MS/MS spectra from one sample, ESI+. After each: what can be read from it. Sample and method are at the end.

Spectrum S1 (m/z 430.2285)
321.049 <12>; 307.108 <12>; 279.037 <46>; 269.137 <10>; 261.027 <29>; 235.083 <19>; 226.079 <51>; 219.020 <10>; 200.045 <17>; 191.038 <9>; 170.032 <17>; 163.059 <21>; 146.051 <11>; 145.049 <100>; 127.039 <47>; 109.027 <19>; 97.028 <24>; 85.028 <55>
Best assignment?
C17H36NO11+; most likely C17H32O11 as [M+NH4]+. No structure assigned. Retention time: 167 s.
Assigned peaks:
  85.028: C4H5O2+
  97.028: C5H5O2+
  109.027: C6H5O2+
  127.039: C6H7O3+
  145.049: C6H9O4+
  235.083: C12H13NO4+•
  269.137: C14H21O5+
Possible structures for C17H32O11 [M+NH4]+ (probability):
  CCCC(C)OC1OC(COC2OC(CO)C(O)C(O)C2O)C(O)C(O)C1O, p=6%
  CCCCCOC1OC(CO)C(OC2OC(CO)C(O)C(O)C2O)C(O)C1O, p=5%
  other, p=89%

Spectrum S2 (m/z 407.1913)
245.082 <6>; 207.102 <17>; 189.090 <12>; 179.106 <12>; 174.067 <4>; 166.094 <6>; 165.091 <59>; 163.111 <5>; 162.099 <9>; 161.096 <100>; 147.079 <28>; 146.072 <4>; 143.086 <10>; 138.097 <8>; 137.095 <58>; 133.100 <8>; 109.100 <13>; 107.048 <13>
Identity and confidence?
C18H31O10+; most likely C18H30O10 as [M+H]+. No structure assigned. Retention time: 201 s.
Assigned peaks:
  107.048: C7H7O+
  133.100: C10H13+
  137.095: C9H13O+
  161.096: C11H13O+
  163.111: C11H15O+
  165.091: C10H13O2+
  179.106: C11H15O2+
  207.102: C12H15O3+
Possible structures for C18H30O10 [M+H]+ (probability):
  CC(=CC=CCC(C)C(O)CC(=O)O)C(=O)OCC(O)C(O)C(O)C(O)CO, p=48%
  other, p=52%

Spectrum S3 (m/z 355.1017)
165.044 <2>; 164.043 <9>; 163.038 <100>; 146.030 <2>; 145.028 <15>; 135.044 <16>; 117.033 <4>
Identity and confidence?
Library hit: Chlorogenic Acid; C16H18O9; [M+H]+; O=C(C=Cc1ccc(O)c(O)c1)OC1CC(O)(C(=O)O)CC(O)C1O. Ambiguous: Cryptochlorogenic acid (O=C(C=Cc1ccc(O)c(O)c1)OC1C(O)CC(O)(C(=O)O)CC1O) fits too. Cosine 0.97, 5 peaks. Retention time: 55 s.
Assigned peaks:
  117.033: C8H5O+
  135.044: C8H7O2+
  145.028: C9H5O2+
  163.038: C9H7O3+

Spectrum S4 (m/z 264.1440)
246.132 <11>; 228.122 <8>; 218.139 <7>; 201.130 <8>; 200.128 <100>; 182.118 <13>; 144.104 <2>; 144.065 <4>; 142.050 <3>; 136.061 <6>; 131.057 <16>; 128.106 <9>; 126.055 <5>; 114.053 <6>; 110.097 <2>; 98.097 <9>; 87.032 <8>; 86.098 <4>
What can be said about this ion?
C11H22NO6+; most likely C11H21NO6 as [M+H]+. No structure assigned. Likely class: Carboxylic acids and derivatives. Retention time: 24 s.
Assigned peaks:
  98.097: C6H12N+
  126.055: C6H8NO2+
  128.106: C7H14NO+
  136.061: C4H10NO4+
  182.118: C10H16NO2+ (loss of CH6O4)
  200.128: C10H18NO3+ (loss of CH2O2 + H2O)
  218.139: C10H20NO4+ (loss of CH2O2)
  228.122: C11H18NO4+ (loss of 2 H2O)
  246.132: C11H20NO5+ (loss of H2O)
Possible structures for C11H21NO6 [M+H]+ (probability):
  CC(C)CC(NCC(=O)C(O)C(O)CO)C(=O)O, p=19%
  CC(C)CC(NCC1(O)OCC(O)C1O)C(=O)O (in silico), p=16%
  other, p=65%

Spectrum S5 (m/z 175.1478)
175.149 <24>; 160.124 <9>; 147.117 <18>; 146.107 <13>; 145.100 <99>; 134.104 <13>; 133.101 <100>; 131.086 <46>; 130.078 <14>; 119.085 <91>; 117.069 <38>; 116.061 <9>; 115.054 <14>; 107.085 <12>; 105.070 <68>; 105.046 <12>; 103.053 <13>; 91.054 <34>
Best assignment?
Composition C13H19+; not identified further. Retention time: 218 s.
Assigned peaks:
  91.054: C7H7+ (loss of C6H12)
  103.053: C8H7+ (loss of C5H12)
  105.070: C8H9+ (loss of C5H10)
  107.085: C8H11+ (loss of C5H8)
  117.069: C9H9+ (loss of C4H10)
  119.085: C9H11+ (loss of C4H8)
  131.086: C10H11+ (loss of C3H8)
  133.101: C10H13+ (loss of C3H6)
  145.100: C11H13+ (loss of C2H6)
  147.117: C11H15+ (loss of C2H4)
  175.149: C13H19+ (precursor)

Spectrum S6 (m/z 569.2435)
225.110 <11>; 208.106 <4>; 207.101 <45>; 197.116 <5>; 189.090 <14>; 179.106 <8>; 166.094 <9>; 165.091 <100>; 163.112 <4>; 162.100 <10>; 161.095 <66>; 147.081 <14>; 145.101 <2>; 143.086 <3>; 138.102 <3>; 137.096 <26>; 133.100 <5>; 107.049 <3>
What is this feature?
Composition C24H41O15+; not identified further. Retention time: 207 s.
Assigned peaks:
  133.100: C10H13+
  137.096: C9H13O+
  147.081: C10H11O+
  161.095: C11H13O+
  165.091: C10H13O2+
  179.106: C11H15O2+
  189.090: C12H13O2+
  197.116: C11H17O3+
  207.101: C12H15O3+

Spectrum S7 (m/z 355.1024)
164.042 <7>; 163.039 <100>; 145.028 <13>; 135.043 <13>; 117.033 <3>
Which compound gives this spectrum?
[M+H]+, C16H18O9, O=C(C=Cc1ccc(O)c(O)c1)OC1CC(O)(C(=O)O)CC(O)C1O, Chlorogenic Acid [level 2] Ambiguous: Cryptochlorogenic acid (O=C(C=Cc1ccc(O)c(O)c1)OC1C(O)CC(O)(C(=O)O)CC1O) fits too. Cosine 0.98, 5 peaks. Retention time: 128 s.
Assigned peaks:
  117.033: C8H5O+
  135.043: C8H7O2+
  145.028: C9H5O2+
  163.039: C9H7O3+

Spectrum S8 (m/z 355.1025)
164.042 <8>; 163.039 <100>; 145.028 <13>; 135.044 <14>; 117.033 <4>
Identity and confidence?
C16H18O9, seen as [M+H]+. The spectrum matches Chlorogenic Acid, O=C(C=Cc1ccc(O)c(O)c1)OC1CC(O)(C(=O)O)CC(O)C1O (MSI level 2). The isomer Cryptochlorogenic acid (O=C(C=Cc1ccc(O)c(O)c1)OC1C(O)CC(O)(C(=O)O)CC1O) fits about as well. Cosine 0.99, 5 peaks. Retention time: 58 s.
Assigned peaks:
  117.033: C8H5O+
  135.044: C8H7O2+
  145.028: C9H5O2+
  163.039: C9H7O3+

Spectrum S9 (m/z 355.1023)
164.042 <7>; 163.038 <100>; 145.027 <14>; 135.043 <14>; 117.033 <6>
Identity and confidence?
[M+H]+ of Chlorogenic Acid (C16H18O9); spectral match. O=C(C=Cc1ccc(O)c(O)c1)OC1CC(O)(C(=O)O)CC(O)C1O Alternative with the same formula: Cryptochlorogenic acid (O=C(C=Cc1ccc(O)c(O)c1)OC1C(O)CC(O)(C(=O)O)CC1O). Belongs to Organic oxygen compounds / Organooxygen compounds. Retention time: 182 s.
Assigned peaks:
  117.033: C8H5O+
  135.043: C8H7O2+
  145.027: C9H5O2+
  163.038: C9H7O3+

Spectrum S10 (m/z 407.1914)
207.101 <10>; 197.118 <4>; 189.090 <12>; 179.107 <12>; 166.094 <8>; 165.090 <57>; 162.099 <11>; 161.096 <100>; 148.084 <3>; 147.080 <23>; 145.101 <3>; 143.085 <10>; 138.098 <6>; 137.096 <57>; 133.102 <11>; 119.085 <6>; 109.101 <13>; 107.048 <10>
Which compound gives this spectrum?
C18H31O10+; most likely C18H30O10 as [M+H]+. No structure assigned. Retention time: 203 s.
Assigned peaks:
  107.048: C7H7O+
  109.101: C8H13+
  119.085: C9H11+
  137.096: C9H13O+
  143.085: C11H11+
  147.080: C10H11O+
  161.096: C11H13O+
  165.090: C10H13O2+
  189.090: C12H13O2+
  197.118: C11H17O3+
  207.101: C12H15O3+
Possible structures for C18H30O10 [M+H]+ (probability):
  CC(=CC=CCC(C)C(O)CC(=O)O)C(=O)OCC(O)C(O)C(O)C(O)CO, p=48%
  other, p=52%

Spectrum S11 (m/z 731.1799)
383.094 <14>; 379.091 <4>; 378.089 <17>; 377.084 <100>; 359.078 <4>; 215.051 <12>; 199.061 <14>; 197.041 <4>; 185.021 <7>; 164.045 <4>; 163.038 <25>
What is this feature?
Composition C32H36NaO18+; not identified further. Retention time: 61 s.
Assigned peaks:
  163.038: C9H7O3+
  185.021: C9H6NaO3+
  215.051: C7H12NaO6+
  383.094: C15H20NaO10+

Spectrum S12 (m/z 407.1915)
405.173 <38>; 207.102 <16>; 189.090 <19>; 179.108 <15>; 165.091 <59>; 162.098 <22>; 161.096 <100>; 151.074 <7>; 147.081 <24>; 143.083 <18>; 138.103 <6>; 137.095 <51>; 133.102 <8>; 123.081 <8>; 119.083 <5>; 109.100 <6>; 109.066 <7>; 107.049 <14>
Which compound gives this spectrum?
C18H31O10+; most likely C18H30O10 as [M+H]+. No structure assigned. Retention time: 196 s.
Assigned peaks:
  107.049: C7H7O+
  109.100: C8H13+
  123.081: C8H11O+
  133.102: C10H13+
  137.095: C9H13O+
  161.096: C11H13O+
  165.091: C10H13O2+
  189.090: C12H13O2+
  207.102: C12H15O3+
Possible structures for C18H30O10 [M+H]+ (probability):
  CC(=CC=CCC(C)C(O)CC(=O)O)C(=O)OCC(O)C(O)C(O)C(O)CO, p=48%
  other, p=52%

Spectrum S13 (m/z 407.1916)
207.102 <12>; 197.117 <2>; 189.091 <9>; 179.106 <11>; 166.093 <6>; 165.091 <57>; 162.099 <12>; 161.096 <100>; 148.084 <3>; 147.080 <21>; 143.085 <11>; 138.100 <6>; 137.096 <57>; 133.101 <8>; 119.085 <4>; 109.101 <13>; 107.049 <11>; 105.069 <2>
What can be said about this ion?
C18H31O10+; most likely C18H30O10 as [M+H]+. No structure assigned. Retention time: 214 s.
Assigned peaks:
  107.049: C7H7O+
  109.101: C8H13+
  133.101: C10H13+
  137.096: C9H13O+
  143.085: C11H11+
  147.080: C10H11O+
  161.096: C11H13O+
  165.091: C10H13O2+
  179.106: C11H15O2+
  189.091: C12H13O2+
  207.102: C12H15O3+
Possible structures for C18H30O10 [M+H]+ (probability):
  CC(=CC=CCC(C)C(O)CC(=O)O)C(=O)OCC(O)C(O)C(O)C(O)CO, p=48%
  other, p=52%

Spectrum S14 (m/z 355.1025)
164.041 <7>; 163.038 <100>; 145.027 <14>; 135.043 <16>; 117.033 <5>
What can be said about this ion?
[M+H]+, C16H18O9, Oc1cc(C=CC(=O)OC2CC(O)(C(=O)O)CC(O)C2O)ccc1O, Chlorogenic Acid [level 2] Could also be Cryptochlorogenic acid (O=C(C=Cc1ccc(O)c(O)c1)OC1C(O)CC(O)(C(=O)O)CC1O). Belongs to Organic oxygen compounds / Organooxygen compounds. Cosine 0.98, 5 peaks. Retention time: 184 s.
Assigned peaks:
  117.033: C8H5O+
  135.043: C8H7O2+
  163.038: C9H7O3+

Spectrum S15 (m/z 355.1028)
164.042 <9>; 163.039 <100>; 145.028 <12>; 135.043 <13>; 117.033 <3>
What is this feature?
Putatively Chlorogenic Acid (C16H18O9, [M+H]+): O=C(C=Cc1ccc(O)c(O)c1)OC1CC(O)(C(=O)O)CC(O)C1O Could also be Cryptochlorogenic acid (O=C(C=Cc1ccc(O)c(O)c1)OC1C(O)CC(O)(C(=O)O)CC1O). (Organic oxygen compounds > Organooxygen compounds). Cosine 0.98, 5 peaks. Retention time: 56 s.
Assigned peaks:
  117.033: C8H5O+
  135.043: C8H7O2+
  145.028: C9H5O2+
  163.039: C9H7O3+

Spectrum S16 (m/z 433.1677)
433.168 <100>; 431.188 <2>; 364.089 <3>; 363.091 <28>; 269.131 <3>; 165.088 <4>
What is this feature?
Not annotated. Retention time: 108 s.

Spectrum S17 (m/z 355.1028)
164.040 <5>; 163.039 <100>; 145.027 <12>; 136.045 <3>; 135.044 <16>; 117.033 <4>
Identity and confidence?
Level 2: Chlorogenic Acid | C16H18O9 | [M+H]+ | O=C(C=Cc1ccc(O)c(O)c1)OC1CC(O)(C(=O)O)CC(O)C1O The isomer Cryptochlorogenic acid (O=C(C=Cc1ccc(O)c(O)c1)OC1C(O)CC(O)(C(=O)O)CC1O) fits about as well. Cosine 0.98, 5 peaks. Retention time: 126 s.
Assigned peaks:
  117.033: C8H5O+
  135.044: C8H7O2+
  145.027: C9H5O2+
  163.039: C9H7O3+

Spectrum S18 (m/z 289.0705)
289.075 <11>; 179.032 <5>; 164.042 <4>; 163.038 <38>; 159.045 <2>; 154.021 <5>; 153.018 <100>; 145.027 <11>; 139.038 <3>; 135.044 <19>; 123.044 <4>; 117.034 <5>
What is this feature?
Putatively Eriodictyol (C15H12O6, [M+H]+): O=C1CC(c2ccc(O)c(O)c2)Oc2cc(O)cc(O)c21 Could also be O=C1c2cc(O)cc(O)c2OCC1c1ccc(O)c(O)c1. Compound class: Flavonoids. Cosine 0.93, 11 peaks. Retention time: 206 s.
Assigned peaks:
  117.034: C8H5O+
  123.044: C7H7O2+
  135.044: C8H7O2+
  139.038: C7H7O3+
  145.027: C9H5O2+
  153.018: C7H5O4+
  159.045: C10H7O2+
  163.038: C9H7O3+

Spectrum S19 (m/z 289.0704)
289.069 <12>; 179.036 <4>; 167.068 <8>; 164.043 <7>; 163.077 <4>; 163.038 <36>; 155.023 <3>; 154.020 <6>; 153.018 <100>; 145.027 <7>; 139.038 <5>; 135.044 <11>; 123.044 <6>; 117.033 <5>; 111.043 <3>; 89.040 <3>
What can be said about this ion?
[M+H]+, C15H12O6, O=C1CC(c2ccc(O)c(O)c2)Oc2cc(O)cc(O)c21, Eriodictyol [level 2] The spectrum does not separate it from O=C1c2cc(O)cc(O)c2OCC1c1ccc(O)c(O)c1. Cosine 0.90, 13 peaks. Retention time: 200 s.
Assigned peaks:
  111.043: C6H7O2+
  117.033: C8H5O+
  123.044: C7H7O2+
  135.044: C8H7O2+
  139.038: C7H7O3+
  145.027: C9H5O2+
  153.018: C7H5O4+
  163.038: C9H7O3+
  289.069: C15H13O6+ (precursor)

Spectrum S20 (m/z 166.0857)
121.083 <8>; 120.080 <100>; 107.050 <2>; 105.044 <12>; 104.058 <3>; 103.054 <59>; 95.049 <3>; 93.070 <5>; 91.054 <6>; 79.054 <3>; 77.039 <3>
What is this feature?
C9H11NO2, seen as [M+H]+. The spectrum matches Phenylalanine, NC(Cc1ccccc1)C(=O)O (MSI level 2). (Organic acids and derivatives > Carboxylic acids and derivatives). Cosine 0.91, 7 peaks. Retention time: 35 s.
Assigned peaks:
  79.054: C6H7+ (*c1ccccc1)
  91.054: C7H7+ benzyl/tropylium
  93.070: C7H9+ (*Cc1ccccc1)
  95.049: C6H7O+ (loss of C3H5NO)
  103.054: C8H7+ (loss of CH5NO2)
  120.080: C8H10N+ phenylalanine immonium

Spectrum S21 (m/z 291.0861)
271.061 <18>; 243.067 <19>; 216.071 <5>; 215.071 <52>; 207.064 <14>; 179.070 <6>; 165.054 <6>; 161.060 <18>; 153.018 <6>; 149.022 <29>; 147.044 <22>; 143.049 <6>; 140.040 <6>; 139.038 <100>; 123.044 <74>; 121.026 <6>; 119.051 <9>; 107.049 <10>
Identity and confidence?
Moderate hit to epicatechin, c1c(C2Oc3cc(O)cc(O)c3CC2O)ccc(O)c1O; C15H14O6 as [M+H]+. The formula is firmer than the structure. The isomer 3`,4,4`,5,7-Pentahydroxyflavan (Oc1cc(O)c2c(c1)OC(c1ccc(O)c(O)c1)CC2O) fits about as well. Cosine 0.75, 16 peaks. Retention time: 188 s.
Assigned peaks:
  123.044: C7H7O2+
  139.038: C7H7O3+
  143.049: C10H7O+
  147.044: C9H7O2+
  161.060: C10H9O2+
  165.054: C9H9O3+
  179.070: C10H11O3+
  207.064: C11H11O4+ (loss of C4H4O2)

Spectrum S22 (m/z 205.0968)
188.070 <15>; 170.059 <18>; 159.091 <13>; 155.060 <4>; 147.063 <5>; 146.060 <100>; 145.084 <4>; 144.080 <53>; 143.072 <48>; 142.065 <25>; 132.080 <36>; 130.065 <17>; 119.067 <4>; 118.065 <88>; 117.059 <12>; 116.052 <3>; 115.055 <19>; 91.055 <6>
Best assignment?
Level 2: Tryptophan | C11H12N2O2 | [M+H]+ | c1cccc2[nH]cc(CC(N)C(=O)O)c12. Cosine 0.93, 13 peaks. Retention time: 59 s.
Assigned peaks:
  115.055: C9H7+ (loss of C2H6N2O2)
  118.065: C8H8N+ (*c1c[nH]c2ccccc12)
  130.065: C9H8N+ indolylmethyl (quinolinium)
  132.080: C9H10N+ (*Cc1c[nH]c2ccccc12)
  142.065: C10H8N+ (loss of CH5NO2)
  143.072: C10H9N+•
  144.080: C10H10N+ (loss of CH3NO2)
  146.060: C9H8NO+ (loss of C2H5NO)
  159.091: C10H11N2+ tryptophan immonium
  170.059: C11H8NO+ (loss of H2O + NH3)
  188.070: C11H10NO2+ (loss of NH3)

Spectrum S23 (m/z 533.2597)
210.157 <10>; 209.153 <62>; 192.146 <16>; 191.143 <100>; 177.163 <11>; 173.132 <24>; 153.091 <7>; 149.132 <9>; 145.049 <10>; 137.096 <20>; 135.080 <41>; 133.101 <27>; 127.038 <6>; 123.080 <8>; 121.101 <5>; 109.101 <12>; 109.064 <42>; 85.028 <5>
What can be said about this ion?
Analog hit: a known compound | CC1=C(C=CC(C)OC2OC(CO)C(O)C(O)C2OC2OCC(O)(CO)C2O)C(C)(C)CC(=O)C1 | [M+H]+ | delta +30.0106 | +CH2O. (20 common, 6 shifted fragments) Formula C25H40O12, [M+H]+. The scaffold is a hypothesis. Retention time: 223 s.
Assigned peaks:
  85.028: C4H5O2+
  109.064: C7H9O+
  109.101: C8H13+
  121.101: C9H13+
  123.080: C8H11O+
  127.038: C6H7O3+
  133.101: C10H13+
  135.080: C9H11O+
  137.096: C9H13O+
  149.132: C11H17+
  153.091: C9H13O2+
  173.132: C13H17+
  191.143: C13H19O+
  209.153: C13H21O2+

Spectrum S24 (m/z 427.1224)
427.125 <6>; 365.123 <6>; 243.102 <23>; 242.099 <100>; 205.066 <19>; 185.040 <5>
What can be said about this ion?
No confident match or formula. Retention time: 39 s.

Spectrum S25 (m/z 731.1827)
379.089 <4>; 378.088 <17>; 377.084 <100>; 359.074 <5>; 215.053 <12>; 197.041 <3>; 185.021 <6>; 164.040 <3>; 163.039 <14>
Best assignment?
Composition C32H36NaO18+; not identified further. Likely class: Organooxygen compounds. Retention time: 57 s.
Assigned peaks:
  163.039: C9H7O3+
  185.021: C9H6NaO3+

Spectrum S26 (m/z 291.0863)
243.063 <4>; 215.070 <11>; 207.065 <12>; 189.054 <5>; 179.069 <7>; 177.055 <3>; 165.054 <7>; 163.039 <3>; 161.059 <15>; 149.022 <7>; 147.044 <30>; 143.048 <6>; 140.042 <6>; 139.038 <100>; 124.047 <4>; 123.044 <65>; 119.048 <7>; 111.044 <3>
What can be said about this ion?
Neutral formula C15H14O6 ([M+H]+); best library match epicatechin, SMILES Oc1cc(O)c2c(c1)OC(c1ccc(O)c(O)c1)C(O)C2. The spectrum does not separate it from 3`,4,4`,5,7-Pentahydroxyflavan (Oc1cc(O)c2c(c1)OC(c1ccc(O)c(O)c1)CC2O). Retention time: 187 s.
Assigned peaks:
  111.044: C6H7O2+
  119.048: C8H7O+
  123.044: C7H7O2+
  139.038: C7H7O3+
  143.048: C10H7O+
  147.044: C9H7O2+
  161.059: C10H9O2+
  163.039: C9H7O3+
  165.054: C9H9O3+
  189.054: C11H9O3+
  207.065: C11H11O4+ (loss of C4H4O2)

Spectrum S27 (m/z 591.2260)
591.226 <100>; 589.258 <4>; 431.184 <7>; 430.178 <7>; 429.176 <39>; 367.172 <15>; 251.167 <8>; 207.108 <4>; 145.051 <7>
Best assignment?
C24H40NaO15+; most likely C24H40O15 as [M+Na]+. No structure assigned. Retention time: 207 s.
Assigned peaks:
  367.172: C17H28NaO7+
  429.176: C20H29O10+
  591.226: C24H40NaO15+ (precursor)

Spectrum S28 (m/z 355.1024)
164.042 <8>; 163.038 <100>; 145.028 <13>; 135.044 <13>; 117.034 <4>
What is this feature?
[M+H]+, C16H18O9, O=C(C=Cc1ccc(O)c(O)c1)OC1CC(O)(C(=O)O)CC(O)C1O, Chlorogenic Acid [level 2] Ambiguous: Cryptochlorogenic acid (O=C(C=Cc1ccc(O)c(O)c1)OC1C(O)CC(O)(C(=O)O)CC1O) fits too. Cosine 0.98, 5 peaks. Retention time: 130 s.
Assigned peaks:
  117.034: C8H5O+
  135.044: C8H7O2+
  145.028: C9H5O2+
  163.038: C9H7O3+

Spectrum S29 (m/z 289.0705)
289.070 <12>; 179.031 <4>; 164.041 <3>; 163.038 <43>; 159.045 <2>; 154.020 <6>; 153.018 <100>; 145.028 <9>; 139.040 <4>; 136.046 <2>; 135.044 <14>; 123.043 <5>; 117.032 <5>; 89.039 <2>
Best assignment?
[M+H]+, C15H12O6, O=C1CC(c2ccc(O)c(O)c2)Oc2cc(O)cc(O)c21, Eriodictyol [level 2] Alternative with the same formula: O=C1c2cc(O)cc(O)c2OCC1c1ccc(O)c(O)c1. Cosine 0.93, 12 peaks. Retention time: 198 s.
Assigned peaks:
  89.039: C7H5+
  123.043: C7H7O2+
  135.044: C8H7O2+
  145.028: C9H5O2+
  153.018: C7H5O4+
  163.038: C9H7O3+
  289.070: C15H13O6+ (precursor)

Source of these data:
Source given for the study: food metagenome
MS platform: maXis
This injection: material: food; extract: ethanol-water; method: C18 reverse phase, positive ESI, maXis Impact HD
Title: GFOP - Food - Plate1-26;28
